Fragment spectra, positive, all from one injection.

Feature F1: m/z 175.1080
86.0963 82 C5H12N+ | 87.0810 8 C5H11O+ | 87.0993 4 | 119.0749 4 | 129.1011 27 C6H13N2O+ | 130.0667 4 | 132.1021 100 C6H14NO2+ | 133.0515 5 | 138.0543 3 | 147.0918 3 | 150.0097 3 | 158.0572 12 | 165.1563 4 | 175.1066 3 C7H15N2O3+ (precursor)
Annotation?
Ion C7H15N2O3+, likely [M+H]+ of C7H14N2O3; structure open. Elutes at 1.7 min.
Possible structures for C7H14N2O3 [M+H]+ (probability): 0.43 CC(C)CC(NC(N)=O)C(=O)O; 0.09 2-(carbamoylamino)-3-methylpentanoic acid, CCC(C)C(NC(N)=O)C(=O)O; 0.48 not listed

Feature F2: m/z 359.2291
84.0433 17 C4H6NO+ | 84.0813 10 C5H10N+ | 86.0962 100 C5H12N+ | 110.0714 10 C5H8N3+ | 116.0698 9 C5H10NO2+ | 120.0808 11 | 129.1023 23 C6H13N2O+ | 131.1176 21 C6H15N2O+ | 183.1147 16 C14H15+ | 225.1246 15 C14H15N3+• | 228.1343 33 | 229.1188 20 C10H17N2O4+ | 242.1470 38 C11H20N3O3+ | 246.1454 24
Best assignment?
Ion C16H31N4O5+, likely [M+H]+ of C16H30N4O5; structure open. Likely class: Carboxylic acids and derivatives. Elutes at 1.8 min.
Possible structures for C16H30N4O5 [M+H]+ (probability): 0.18 Ile-Gln-Val, CCC(C)C(N)C(=O)NC(CCC(N)=O)C(=O)NC(C(=O)O)C(C)C; 0.11 Leu-Gln-Val, CC(C)CC(N)C(=O)NC(CCC(N)=O)C(=O)NC(C(=O)O)C(C)C; 0.71 not listed

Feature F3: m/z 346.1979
84.0448 7 C4H6NO+ | 84.0792 9 C5H10N+ | 86.0960 100 C5H12N+ | 118.0854 11 C5H12NO2+ | 120.0763 7 | 129.0993 8 | 141.1019 10 C7H13N2O+ | 169.0967 8 C8H13N2O2+ | 187.1053 9 C8H15N2O3+ | 201.1216 13 C9H17N2O3+ | 214.1169 9 C9H16N3O3+ | 229.1171 43 C10H17N2O4+ | 233.1139 37 C12H15N3O2+• | 246.1461 14
What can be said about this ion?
Ion C15H28N3O6+, likely [M+H]+ of C15H27N3O6; structure open. Elutes at 1.8 min.
Possible structures for C15H27N3O6 [M+H]+ (probability): 0.21 Leu-Asp-Val, CC(C)CC(N)C(=O)NC(CC(=O)O)C(=O)NC(C(=O)O)C(C)C; 0.04 Ile-Asp-Val, CCC(C)C(N)C(=O)NC(CC(=O)O)C(=O)NC(C(=O)O)C(C)C; 0.75 not listed

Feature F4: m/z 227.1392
86.0596 10 C4H8NO+ | 86.0959 8 C5H12N+ | 87.0620 1 | 114.0543 3 C5H8NO2+ | 114.0912 3 C6H12NO+ | 136.1121 2 C9H14N+ | 143.0812 1 C6H11N2O2+ | 153.1387 1 C9H17N2+ | 170.0683 2 | 181.0954 1 | 181.1333 1 C10H17N2O+ | 199.1446 4 | 227.1392 100 C11H19N2O3+ (precursor)
Best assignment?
[M+H]+ of cyclo(L-Leu-L-4-Hyp) (C11H18N2O3); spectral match. CC(C)CC1NC(=O)C2CC(O)CN2C1=O A positional isomer or stereoisomer could give the same spectrum. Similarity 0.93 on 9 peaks. Elutes at 1.8 min.

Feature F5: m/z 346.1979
84.0814 6 C5H10N+ | 86.0959 100 C5H12N+ | 87.0993 5 | 118.0858 12 C5H12NO2+ | 127.0866 7 C6H11N2O+ | 173.0917 6 C7H13N2O3+ | 183.1124 7 C9H15N2O2+ | 187.1063 7 C8H15N2O3+ | 201.1233 29 C9H17N2O3+ | 215.1026 5 C9H15N2O4+ | 229.1180 48 C10H17N2O4+ | 233.1136 50 C9H17N2O5+ | 234.1140 5 | 346.1960 5 C15H28N3O6+ (precursor)
Annotation?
Ion C15H28N3O6+, likely [M+H]+ of C15H27N3O6; structure open. Elutes at 1.8 min.
Possible structures for C15H27N3O6 [M+H]+ (probability): 0.48 Ile-Asp-Val, CCC(C)C(N)C(=O)NC(CC(=O)O)C(=O)NC(C(=O)O)C(C)C; 0.17 Leu-Asp-Val, CC(C)CC(N)C(=O)NC(CC(=O)O)C(=O)NC(C(=O)O)C(C)C; 0.35 not listed

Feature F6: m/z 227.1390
86.0597 11 C4H8NO+ | 86.0960 8 C5H12N+ | 114.0545 4 C5H8NO2+ | 114.0904 2 C6H12NO+ | 125.0712 1 | 136.1111 2 C9H14N+ | 143.0812 1 C6H11N2O2+ | 153.1386 1 C9H17N2+ | 154.1228 1 | 170.0689 2 | 181.0972 2 | 199.1444 5 C10H19N2O2+ | 200.1482 1 | 227.1390 100 C11H19N2O3+ (precursor)
What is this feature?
Putatively cyclo(L-Leu-L-4-Hyp) (C11H18N2O3, [M+H]+): CC(C)CC1NC(=O)C2CC(O)CN2C1=O No standard was run, so an isomer is possible. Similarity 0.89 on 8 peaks. Elutes at 1.8 min.

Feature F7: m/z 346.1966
84.0437 5 C4H6NO+ | 86.0956 100 C5H12N+ | 87.1001 4 | 110.0694 6 | 118.0861 12 C5H12NO2+ | 120.0823 5 | 129.1016 5 C6H13N2O+ | 173.0932 4 | 187.1073 7 C8H15N2O3+ | 201.1213 36 C9H17N2O3+ | 215.1006 5 C9H15N2O4+ | 229.1164 53 C10H17N2O4+ | 230.1202 5 | 233.1129 40 C9H17N2O5+
What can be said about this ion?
Ion C15H28N3O6+, likely [M+H]+ of C15H27N3O6; structure open. Elutes at 1.8 min.
Possible structures for C15H27N3O6 [M+H]+ (probability): 0.48 Ile-Asp-Val, CCC(C)C(N)C(=O)NC(CC(=O)O)C(=O)NC(C(=O)O)C(C)C; 0.17 Leu-Asp-Val, CC(C)CC(N)C(=O)NC(CC(=O)O)C(=O)NC(C(=O)O)C(C)C; 0.35 not listed

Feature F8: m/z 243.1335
84.0436 22 C4H6NO+ | 85.0472 2 | 86.0958 86 C5H12N+ | 87.1024 2 | 129.0653 12 C5H9N2O2+ | 130.0648 2 | 169.1310 3 | 197.0918 2 | 197.1278 100 C10H17N2O2+ | 198.1303 10 | 215.1352 3 | 225.1226 46 C11H17N2O3+ | 226.1257 6 | 243.1325 9 C11H19N2O4+ (precursor)
What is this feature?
Composition C11H19N2O4+; not identified further. Elutes at 1.8 min.

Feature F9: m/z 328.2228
84.0796 4 C5H10N+ | 86.0954 12 C5H12N+ | 104.0507 4 | 107.0451 3 | 129.1004 5 C6H13N2O+ | 136.0753 13 C8H10NO+ | 169.1322 10 C9H17N2O+ | 183.1520 3 | 197.1285 11 C10H17N2O2+ | 215.1375 20 C10H19N2O3+ | 221.0887 5 | 229.1540 100 C11H21N2O3+ | 230.1578 9 | 328.2234 20 C16H30N3O4+ (precursor)
Identity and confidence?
Ion C16H30N3O4+, likely [M+H]+ of C16H29N3O4; structure open. Elutes at 1.8 min.
Possible structures for C16H29N3O4 [M+H]+ (probability): 0.50 Diprotin B, CC(C)CC(NC(=O)C1CCCN1C(=O)C(N)C(C)C)C(=O)O; 0.31 CCC(C)C(NC(=O)C1CCCN1C(=O)C(N)C(C)C)C(=O)O; 0.19 not listed

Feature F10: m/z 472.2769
86.0958 38 C5H12N+ | 157.0968 34 C7H13N2O2+ | 167.0809 31 C8H11N2O2+ | 173.1282 11 C8H17N2O2+ | 175.1071 19 C7H15N2O3+ | 185.0918 67 C8H13N2O3+ | 213.1614 13 C16H21+ | 280.1656 45 | 288.1928 17 | 298.1761 98 | 299.1794 16 | 369.2492 22 C18H33N4O4+ | 397.2455 45 C19H33N4O5+ | 472.2771 100 C21H38N5O7+ (precursor)
What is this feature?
Ion C21H38N5O7+, likely [M+H]+ of C21H37N5O7; structure open. Elutes at 1.9 min.

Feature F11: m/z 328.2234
84.0802 6 C5H10N+ | 86.0961 18 C5H12N+ | 107.0492 10 C7H7O+ | 129.1025 6 C6H13N2O+ | 136.0746 14 C8H10NO+ | 169.1322 10 C9H17N2O+ | 183.1495 6 C10H19N2O+ | 185.1658 5 | 197.1276 11 C10H17N2O2+ | 211.1425 6 C11H19N2O2+ | 215.1385 39 C10H19N2O3+ | 229.1550 100 C11H21N2O3+ | 230.1570 10 | 328.2231 29 C16H30N3O4+ (precursor)
What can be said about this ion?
Ion C16H30N3O4+, likely [M+H]+ of C16H29N3O4; structure open. Elutes at 1.9 min.
Possible structures for C16H29N3O4 [M+H]+ (probability): 0.50 Diprotin B, CC(C)CC(NC(=O)C1CCCN1C(=O)C(N)C(C)C)C(=O)O; 0.31 CCC(C)C(NC(=O)C1CCCN1C(=O)C(N)C(C)C)C(=O)O; 0.19 not listed

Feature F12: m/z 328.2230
86.0955 16 C5H12N+ | 107.0496 6 C7H7O+ | 116.0698 4 C5H10NO2+ | 120.0809 4 | 136.0749 13 C8H10NO+ | 169.1334 12 C9H17N2O+ | 183.1495 5 C10H19N2O+ | 197.1278 13 C10H17N2O2+ | 211.1423 6 C11H19N2O2+ | 215.1391 55 C10H19N2O3+ | 216.1410 6 | 229.1544 100 C11H21N2O3+ | 230.1572 9 | 328.2226 30 C16H30N3O4+ (precursor)
Annotation?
Ion C16H30N3O4+, likely [M+H]+ of C16H29N3O4; structure open. Likely class: Carboxylic acids and derivatives. Elutes at 1.9 min.
Possible structures for C16H29N3O4 [M+H]+ (probability): 0.50 Diprotin B, CC(C)CC(NC(=O)C1CCCN1C(=O)C(N)C(C)C)C(=O)O; 0.31 CCC(C)C(NC(=O)C1CCCN1C(=O)C(N)C(C)C)C(=O)O; 0.19 not listed

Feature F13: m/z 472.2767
86.0955 42 C5H12N+ | 157.0971 36 C7H13N2O2+ | 167.0812 34 C8H11N2O2+ | 173.1294 22 | 185.0916 63 C8H13N2O3+ | 213.1581 14 C11H21N2O2+ | 270.1785 11 C13H24N3O3+ | 280.1651 45 C14H22N3O3+ | 288.1920 14 | 298.1758 100 | 299.1785 15 | 369.2498 21 C18H33N4O4+ | 397.2443 54 C19H33N4O5+ | 472.2768 97 C21H38N5O7+ (precursor)
Best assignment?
Ion C21H38N5O7+, likely [M+H]+ of C21H37N5O7; structure open. Elutes at 1.9 min.

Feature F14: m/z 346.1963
84.0800 7 C5H10N+ | 86.0954 29 C5H12N+ | 114.0658 8 C4H8N3O+ | 120.0782 6 | 127.0850 5 C6H11N2O+ | 132.0998 21 | 142.0848 8 C7H12NO2+ | 169.0959 9 C8H13N2O2+ | 187.1068 100 C8H15N2O3+ | 188.1076 6 | 201.1204 11 | 215.1013 52 C9H15N2O4+ | 247.1279 54 C10H19N2O5+ | 346.1939 6 C15H28N3O6+ (precursor)
What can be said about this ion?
Ion C15H28N3O6+, likely [M+H]+ of C15H27N3O6; structure open. Likely class: Polypeptides. Elutes at 1.9 min.
Possible structures for C15H27N3O6 [M+H]+ (probability): 0.06 Val-Asp-Ile, CCC(C)C(NC(=O)C(CC(=O)O)NC(=O)C(N)C(C)C)C(=O)O; 0.04 Asp-Val-Ile, CCC(C)C(NC(=O)C(NC(=O)C(N)CC(=O)O)C(C)C)C(=O)O; 0.04 Leu-Asp-Val, CC(C)CC(N)C(=O)NC(CC(=O)O)C(=O)NC(C(=O)O)C(C)C; 0.03 Val-Asp-Leu, CC(C)CC(NC(=O)C(CC(=O)O)NC(=O)C(N)C(C)C)C(=O)O; 0.03 Asp-Val-Leu, CC(C)CC(NC(=O)C(NC(=O)C(N)CC(=O)O)C(C)C)C(=O)O; 0.80 not listed

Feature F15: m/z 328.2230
86.0959 3 | 136.0747 13 C8H10NO+ | 166.0862 1 | 169.1329 18 C9H17N2O+ | 170.1367 1 | 183.1483 4 | 185.1647 2 | 197.1279 19 C10H17N2O2+ | 198.1312 2 | 211.1442 3 | 229.1544 100 C11H21N2O3+ | 230.1573 10 | 231.1686 4 C11H23N2O3+ | 328.2231 23 C16H30N3O4+ (precursor)
Which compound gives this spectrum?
Ion C16H30N3O4+, likely [M+H]+ of C16H29N3O4; structure open. Elutes at 1.9 min.
Possible structures for C16H29N3O4 [M+H]+ (probability): 0.44 Diprotin B, CC(C)CC(NC(=O)C1CCCN1C(=O)C(N)C(C)C)C(=O)O; 0.30 CCC(C)C(NC(=O)C1CCCN1C(=O)C(N)C(C)C)C(=O)O; 0.26 not listed

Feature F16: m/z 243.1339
84.0436 37 C4H6NO+ | 84.0809 3 | 86.0959 90 C5H12N+ | 87.0990 6 | 113.1076 3 | 120.0798 3 | 129.0662 5 C5H9N2O2+ | 169.1329 4 C9H17N2O+ | 170.1376 2 | 197.1281 100 C10H17N2O2+ | 198.1288 12 | 225.1237 58 C11H17N2O3+ | 226.1270 6 | 243.1323 6 C11H19N2O4+ (precursor)
Which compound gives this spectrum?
Ion C11H19N2O4+, likely [M+H]+ of C11H18N2O4; structure open. Elutes at 2.0 min.
Possible structures for C11H18N2O4 [M+H]+ (probability): 0.07 3-(5-butan-2-yl-3,6-dioxopiperazin-2-yl)propanoic acid, CCC(C)C1NC(=O)C(CCC(=O)O)NC1=O; 0.06 PyroglutamylIsoleucine, CCC(C)C(NC(=O)C1CCC(=O)N1)C(=O)O; 0.05 Pyroglutamylleucine, CC(C)CC(NC(=O)C1CCC(=O)N1)C(=O)O; 0.82 not listed

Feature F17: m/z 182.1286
81.0711 1 | 110.0602 1 C6H8NO+ | 112.1106 3 C7H14N+ | 124.0838 2 | 126.0651 7 C5H8N3O+ | 138.0654 17 C6H8N3O+ | 140.0796 1 | 140.1065 1 C8H14NO+ | 152.0818 7 C7H10N3O+ | 153.0893 23 C7H11N3O+• | 154.0652 2 | 154.0930 4 | 167.1057 3 | 182.1281 100 C9H16N3O+ (precursor)
What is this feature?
Ion C9H16N3O+, likely [M+H]+ of C9H15N3O; structure open. Elutes at 2.0 min.

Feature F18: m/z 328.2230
86.0960 3 | 91.0536 1 | 136.0751 22 C8H10NO+ | 166.0857 2 | 169.1333 21 C9H17N2O+ | 170.1359 2 | 183.1489 6 C10H19N2O+ | 197.1280 20 C10H17N2O2+ | 198.1309 2 | 211.1437 4 | 229.1546 100 C11H21N2O3+ | 230.1574 10 | 231.1689 5 C11H23N2O3+ | 328.2228 24 C16H30N3O4+ (precursor)
Best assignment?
Ion C16H30N3O4+, likely [M+H]+ of C16H29N3O4; structure open. Likely class: Carboxylic acids and derivatives. Elutes at 2.0 min.
Possible structures for C16H29N3O4 [M+H]+ (probability): 0.44 Diprotin B, CC(C)CC(NC(=O)C1CCCN1C(=O)C(N)C(C)C)C(=O)O; 0.30 CCC(C)C(NC(=O)C1CCCN1C(=O)C(N)C(C)C)C(=O)O; 0.26 not listed

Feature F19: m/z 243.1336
84.0438 36 C4H6NO+ | 84.0798 3 | 86.0958 78 C5H12N+ | 87.0987 3 | 120.0795 5 | 129.0613 7 | 129.1014 8 C6H13N2O+ | 141.0640 5 C6H9N2O2+ | 144.0999 5 C7H14NO2+ | 197.1279 100 C10H17N2O2+ | 198.1319 7 | 225.1237 62 C11H17N2O3+ | 226.1289 19 | 243.1350 6 C11H19N2O4+ (precursor)
What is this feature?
Composition C11H19N2O4+; not identified further. Elutes at 2.0 min.

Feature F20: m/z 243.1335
84.0433 40 C4H6NO+ | 84.0795 13 C5H10N+ | 86.0966 59 C5H12N+ | 87.0967 6 | 120.0801 5 | 129.0669 5 | 129.1019 9 C6H13N2O+ | 141.0655 8 C6H9N2O2+ | 144.1028 4 | 196.1502 4 | 197.1278 100 C10H17N2O2+ | 198.1320 5 | 225.1237 64 C11H17N2O3+ | 226.1221 5
Annotation?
Composition C11H19N2O4+; not identified further. Elutes at 2.0 min.

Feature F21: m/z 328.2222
86.0956 2 | 120.0805 1 | 132.1013 1 | 136.0750 16 C8H10NO+ | 169.1329 54 C9H17N2O+ | 170.1360 4 | 183.1488 2 | 197.1280 44 C10H17N2O2+ | 198.1314 4 | 211.1442 2 | 229.1540 100 C11H21N2O3+ | 230.1566 10 | 231.1689 9 C11H23N2O3+ | 328.2224 36 C16H30N3O4+ (precursor)
Best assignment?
Ion C16H30N3O4+, likely [M+H]+ of C16H29N3O4; structure open. Likely class: Carboxylic acids and derivatives. Elutes at 2.0 min.
Possible structures for C16H29N3O4 [M+H]+ (probability): 0.44 Diprotin B, CC(C)CC(NC(=O)C1CCCN1C(=O)C(N)C(C)C)C(=O)O; 0.30 CCC(C)C(NC(=O)C1CCCN1C(=O)C(N)C(C)C)C(=O)O; 0.26 not listed

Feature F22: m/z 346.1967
84.0792 9 C5H10N+ | 86.0955 46 C5H12N+ | 120.0790 10 | 132.1005 32 C6H14NO2+ | 136.0751 11 C8H10NO+ | 169.0967 11 C8H13N2O2+ | 187.1070 77 C8H15N2O3+ | 188.0924 10 | 201.1239 15 C12H15N3+• | 215.1015 100 C9H15N2O4+ | 229.1173 15 C10H17N2O4+ | 247.1285 97 C10H19N2O5+ | 272.1338 17 C12H20N2O5+• | 315.1785 14 C14H25N3O5+•
What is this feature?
Ion C15H28N3O6+, likely [M+H]+ of C15H27N3O6; structure open. Elutes at 2.0 min.
Possible structures for C15H27N3O6 [M+H]+ (probability): 0.06 Val-Asp-Ile, CCC(C)C(NC(=O)C(CC(=O)O)NC(=O)C(N)C(C)C)C(=O)O; 0.04 Asp-Val-Ile, CCC(C)C(NC(=O)C(NC(=O)C(N)CC(=O)O)C(C)C)C(=O)O; 0.04 Leu-Asp-Val, CC(C)CC(N)C(=O)NC(CC(=O)O)C(=O)NC(C(=O)O)C(C)C; 0.03 Val-Asp-Leu, CC(C)CC(NC(=O)C(CC(=O)O)NC(=O)C(N)C(C)C)C(=O)O; 0.03 Asp-Val-Leu, CC(C)CC(NC(=O)C(NC(=O)C(N)CC(=O)O)C(C)C)C(=O)O; 0.80 not listed

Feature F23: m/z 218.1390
86.0964 100 C5H12N+ | 110.0717 21 | 112.0826 16 | 120.0811 38 | 143.0797 9 | 143.1158 11 | 145.0729 8 | 163.0473 8 | 166.0858 19 C9H12NO2+ | 175.1200 43 | 176.1227 8 | 185.0998 9 | 189.0956 9 | 218.1382 11 C10H20NO4+ (precursor)
Which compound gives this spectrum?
Composition C10H20NO4+; not identified further. Elutes at 2.1 min.

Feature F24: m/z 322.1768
84.0797 11 C5H10N+ | 86.0956 39 C5H12N+ | 87.0970 5 | 110.0710 4 C5H8N3+ | 116.0692 4 | 120.0796 35 | 121.0838 4 | 129.1017 100 C6H13N2O+ | 136.0776 7 | 147.1127 5 C6H15N2O2+ | 157.0961 21 C7H13N2O2+ | 166.0851 37 C9H12NO2+ | 169.0941 5 | 300.1904 16
Which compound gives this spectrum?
Ion C16H24N3O4+, likely [M+H]+ of C16H23N3O4; structure open. Elutes at 2.2 min.

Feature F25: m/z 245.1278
130.0631 20 | 156.0798 13 C11H10N+ | 157.0877 18 C11H11N+• | 167.0721 37 C12H9N+• | 168.0797 27 C12H10N+ | 170.0958 25 C12H12N+ | 171.1029 31 C12H13N+• | 172.1113 100 C12H14N+ | 173.1142 10 | 182.0955 71 C13H12N+ | 188.0697 16 C11H10NO2+ | 228.1006 85 C14H14NO2+ | 229.1030 18 | 245.1276 68 C14H17N2O2+ (precursor)
What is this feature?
Composition C14H17N2O2+; not identified further. Elutes at 2.2 min.

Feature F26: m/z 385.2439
86.0961 9 C5H12N+ | 127.0867 9 C6H11N2O+ | 129.1012 2 | 143.1173 2 | 155.0801 11 C7H11N2O2+ | 169.1334 3 | 171.1120 4 C8H15N2O2+ | 215.1383 100 C10H19N2O3+ | 216.1410 6 | 268.1628 3 | 272.1588 34 C12H22N3O4+ | 273.1630 4 | 339.2375 3 | 385.2451 10 C18H33N4O5+ (precursor)
Identity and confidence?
Ion C18H33N4O5+, likely [M+H]+ of C18H32N4O5; structure open. Likely class: Polypeptides. Elutes at 2.3 min.
Possible structures for C18H32N4O5 [M+H]+ (probability): 0.11 CCC(C)C(N)C(=O)NCC(=O)N1CCCC1C(=O)NC(C(=O)O)C(C)C (in silico); 0.11 CC(C)CC(N)C(=O)NCC(=O)N1CCCC1C(=O)NC(C(=O)O)C(C)C (in silico); 0.78 not listed

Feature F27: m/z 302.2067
84.0448 7 C4H6NO+ | 86.0959 47 C5H12N+ | 87.1001 4 | 102.0542 4 | 116.0692 17 C5H10NO2+ | 132.0995 10 | 136.0752 9 C8H10NO+ | 143.1171 100 C7H15N2O+ | 144.1177 5 | 159.0932 11 | 171.1119 16 C8H15N2O2+ | 172.1159 4 | 261.1232 5 | 285.1168 6
Identity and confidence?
Ion C14H28N3O4+, likely [M+H]+ of C14H27N3O4; structure open. Elutes at 2.3 min.
Possible structures for C14H27N3O4 [M+H]+ (probability): 0.17 Gly-Ile-Ile, CCC(C)C(NC(=O)C(NC(=O)CN)C(C)CC)C(=O)O; 0.05 Gly-Leu-Ile, CCC(C)C(NC(=O)C(CC(C)C)NC(=O)CN)C(=O)O; 0.04 Gly-Ile-Leu, CCC(C)C(NC(=O)CN)C(=O)NC(CC(C)C)C(=O)O; 0.74 not listed

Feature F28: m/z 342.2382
86.0957 12 C5H12N+ | 132.1012 1 C6H14NO2+ | 183.1487 30 C10H19N2O+ | 184.1517 3 | 211.1434 23 C11H19N2O2+ | 212.1470 2 | 229.1539 100 C11H21N2O3+ | 230.1565 10 | 231.1598 1 | 245.1857 4 | 342.2379 22 C17H32N3O4+ (precursor)
Identity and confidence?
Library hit: diprotin A; C17H31N3O4; [M+H]+; CCC(C)C(N)C(=O)N1CCCC1C(=O)NC(C(=O)O)C(C)CC. No standard was run, so an isomer is possible. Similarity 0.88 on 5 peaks. Elutes at 2.3 min.

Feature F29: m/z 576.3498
110.0708 41 C5H8N3+ | 116.0696 11 C5H10NO2+ | 178.1329 33 C10H16N3+ | 183.1487 28 C10H19N2O+ | 211.1436 36 C11H19N2O2+ | 223.1547 45 C11H19N4O+ | 251.1495 64 C12H19N4O2+ | 252.1525 8 | 326.2070 69 | 327.2107 13 | 439.2908 6 | 461.2860 25 | 462.2855 6 | 576.3499 100 C28H46N7O6+ (precursor)
Best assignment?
Ion C28H46N7O6+, likely [M+H]+ of C28H45N7O6; structure open. Elutes at 2.4 min.
Possible structures for C28H45N7O6 [M+H]+ (probability): 0.13 CC(C)CC(NC(=O)C1CCCN1C(=O)C(CC(C)C)NC(=O)C(N)Cc1cnc[nH]1)C(=O)N1CCCC1C(=O)O; 0.04 CCC(C)C(NC(=O)C1CCCN1C(=O)C(NC(=O)C(N)Cc1cnc[nH]1)C(C)CC)C(=O)N1CCCC1C(=O)O (in silico); 0.03 CCC(C)C(NC(=O)C(N)Cc1cnc[nH]1)C(=O)N1CCCC1C(=O)NC(CC(C)C)C(=O)N1CCCC1C(=O)O (in silico); 0.80 not listed

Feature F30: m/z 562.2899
104.0519 11 C4H10NS+ | 130.0849 8 C6H12NO2+ | 141.0651 3 | 157.0958 3 | 175.1072 8 C7H15N2O3+ | 185.0916 10 C8H13N2O3+ | 203.1021 8 C8H15N2O4+ | 229.1543 100 C11H21N2O3+ | 230.1567 10 | 316.1313 10 C13H22N3O4S+ | 334.1426 2 | 360.1953 16 | 361.1971 2 | 562.2894 3 C24H44N5O8S+ (precursor)
Annotation?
Ion C24H44N5O8S+, likely [M+H]+ of C24H43N5O8S; structure open. Elutes at 2.4 min.

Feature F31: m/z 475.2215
86.0595 2 | 86.0956 2 | 104.0525 2 | 120.0795 3 | 126.0537 2 | 143.0811 1 | 171.0760 9 C7H11N2O3+ | 183.1491 3 | 219.0791 13 | 229.1543 100 C11H21N2O3+ | 230.1576 11 | 247.0740 4 | 302.1712 5 | 344.1288 2
Identity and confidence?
Ion C20H35N4O7S+, likely [M+H]+ of C20H34N4O7S; structure open. Elutes at 2.4 min.
Possible structures for C20H34N4O7S [M+H]+ (probability): 0.12 CCC(C)C(NC(=O)C1CCCN1C(=O)C(CCSC)NC(=O)C(N)CC(=O)O)C(=O)O (in silico); 0.04 CSCCC(NC(=O)C(N)CC(=O)O)C(=O)N1CCCC1C(=O)NC(CC(C)C)C(=O)O (in silico); 0.84 not listed

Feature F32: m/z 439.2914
86.0957 34 C5H12N+ | 116.0695 18 C5H10NO2+ | 183.1486 42 C10H19N2O+ | 184.1524 3 | 211.1436 100 C11H19N2O2+ | 212.1470 11 | 213.1587 3 | 229.1539 29 C11H21N2O3+ | 296.2322 3 | 324.2279 55 | 325.2295 9 | 326.2075 32 | 327.2102 5 | 439.2918 73 C22H39N4O5+ (precursor)
Which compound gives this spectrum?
Ion C22H39N4O5+, likely [M+H]+ of C22H38N4O5; structure open. Elutes at 2.6 min.
Possible structures for C22H38N4O5 [M+H]+ (probability): 0.07 CC(C)CC(N)C(=O)N1CCCC1C(=O)NC(CC(C)C)C(=O)N1CCCC1C(=O)O (in silico); 0.04 CCC(C)C(N)C(=O)N1CCCC1C(=O)NC(CC(C)C)C(=O)N1CCCC1C(=O)O (in silico); 0.03 CCC(C)C(NC(=O)C1CCCN1C(=O)C(N)CC(C)C)C(=O)N1CCCC1C(=O)O (in silico); 0.86 not listed

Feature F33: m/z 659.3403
120.0800 10 | 141.1015 15 C7H13N2O+ | 169.0965 15 C8H13N2O2+ | 183.1124 4 C9H15N2O2+ | 199.1071 11 C9H15N2O3+ | 217.1324 4 C13H17N2O+ | 227.1020 11 | 229.1170 7 | 245.1208 6 | 316.1668 6 C22H22NO+ | 344.1814 46 | 345.1840 7 | 491.2491 10 | 659.3393 100 C32H47N6O9+ (precursor)
What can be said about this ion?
Ion C32H47N6O9+, likely [M+H]+ of C32H46N6O9; structure open. Likely class: Carboxylic acids and derivatives. Elutes at 2.6 min.
Possible structures for C32H46N6O9 [M+H]+ (probability): 0.23 CC(N)C(=O)N1CCCC1C(=O)NC(Cc1ccccc1)C(=O)N1CCCC1C(=O)NC(CCC(=O)O)C(=O)NC(C(=O)O)C(C)C (in silico); 0.77 not listed

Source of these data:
Organism listed for the study: Homo sapiens
Mass spectrometer: maXis
Preparation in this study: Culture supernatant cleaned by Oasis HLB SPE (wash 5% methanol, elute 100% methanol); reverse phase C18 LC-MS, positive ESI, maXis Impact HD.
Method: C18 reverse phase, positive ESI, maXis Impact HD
Medium: reinforced clostridial medium
Setting: aerobic
Extract: SPE, 100% methanol elution
Material: culture supernatant
Strain: Streptococcus sp. ACS2
Dataset: HMP cultures full set
